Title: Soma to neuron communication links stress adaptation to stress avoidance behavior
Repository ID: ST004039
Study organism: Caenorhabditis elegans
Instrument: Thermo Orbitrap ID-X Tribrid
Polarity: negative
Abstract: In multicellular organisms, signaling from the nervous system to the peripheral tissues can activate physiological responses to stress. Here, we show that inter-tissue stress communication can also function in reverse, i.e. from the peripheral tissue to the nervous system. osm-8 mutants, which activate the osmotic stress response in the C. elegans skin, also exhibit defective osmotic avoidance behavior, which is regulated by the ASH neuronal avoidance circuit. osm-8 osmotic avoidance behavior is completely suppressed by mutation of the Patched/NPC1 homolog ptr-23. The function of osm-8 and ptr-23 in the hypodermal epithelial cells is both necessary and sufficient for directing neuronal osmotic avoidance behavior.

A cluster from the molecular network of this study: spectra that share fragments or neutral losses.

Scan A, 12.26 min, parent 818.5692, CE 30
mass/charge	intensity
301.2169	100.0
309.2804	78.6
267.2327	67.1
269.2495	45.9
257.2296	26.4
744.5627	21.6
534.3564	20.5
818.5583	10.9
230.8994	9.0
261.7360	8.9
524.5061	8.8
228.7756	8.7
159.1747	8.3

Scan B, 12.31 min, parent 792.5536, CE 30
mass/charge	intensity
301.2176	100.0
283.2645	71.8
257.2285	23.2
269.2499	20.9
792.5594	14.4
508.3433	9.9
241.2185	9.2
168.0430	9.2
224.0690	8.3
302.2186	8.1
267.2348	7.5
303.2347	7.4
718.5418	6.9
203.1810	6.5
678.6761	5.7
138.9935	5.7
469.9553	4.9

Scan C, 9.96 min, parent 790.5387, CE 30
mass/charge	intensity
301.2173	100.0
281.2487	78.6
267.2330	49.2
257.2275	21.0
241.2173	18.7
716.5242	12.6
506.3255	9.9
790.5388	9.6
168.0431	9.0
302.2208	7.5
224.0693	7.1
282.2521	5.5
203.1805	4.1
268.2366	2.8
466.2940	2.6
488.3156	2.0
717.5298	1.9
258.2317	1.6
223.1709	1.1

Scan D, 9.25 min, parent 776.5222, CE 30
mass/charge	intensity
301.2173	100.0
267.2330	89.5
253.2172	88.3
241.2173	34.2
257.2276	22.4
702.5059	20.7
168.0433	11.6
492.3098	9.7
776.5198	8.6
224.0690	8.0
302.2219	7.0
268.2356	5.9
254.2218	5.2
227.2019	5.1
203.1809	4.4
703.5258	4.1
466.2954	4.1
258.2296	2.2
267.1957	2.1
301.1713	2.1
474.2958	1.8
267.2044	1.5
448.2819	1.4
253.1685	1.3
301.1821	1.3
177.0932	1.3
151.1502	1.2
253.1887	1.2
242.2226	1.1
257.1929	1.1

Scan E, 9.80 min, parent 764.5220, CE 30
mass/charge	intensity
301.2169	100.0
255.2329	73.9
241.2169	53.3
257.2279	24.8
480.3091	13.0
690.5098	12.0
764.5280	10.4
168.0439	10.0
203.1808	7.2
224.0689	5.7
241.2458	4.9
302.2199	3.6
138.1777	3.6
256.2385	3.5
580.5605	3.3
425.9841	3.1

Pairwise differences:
B - C: 2.0149 (+H2)
B - E: 28.0316 (+C2H4)
B - D: 16.0314 (+CH4)
A - B: 26.0156 (+C2H2)

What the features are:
B: Ion C45H79NO8P-, likely [M-H]- of C45H80NO8P; structure open. Class: Glycerophospholipids.
C: Composition C45H77NO8P-; not identified further. Class: Glycerophospholipids.
E: Fragments: 480.3091 C23H47NO7P-, 301.2169 C20H29O2-, 257.2279 C19H29-, 255.2329 C16H31O2-, 241.2169 C15H29O2-, 168.0439 C4H11NO4P-. Composition C43H75NO8P-; not identified further. Class: Glycerophospholipids.
D: Ion C44H75NO8P-, likely [M-H]- of C44H76NO8P; structure open. Class: Glycerophospholipids.
A: Ion C47H81NO8P-, likely [M-H]- of C47H82NO8P; structure open. Class: Glycerophospholipids.
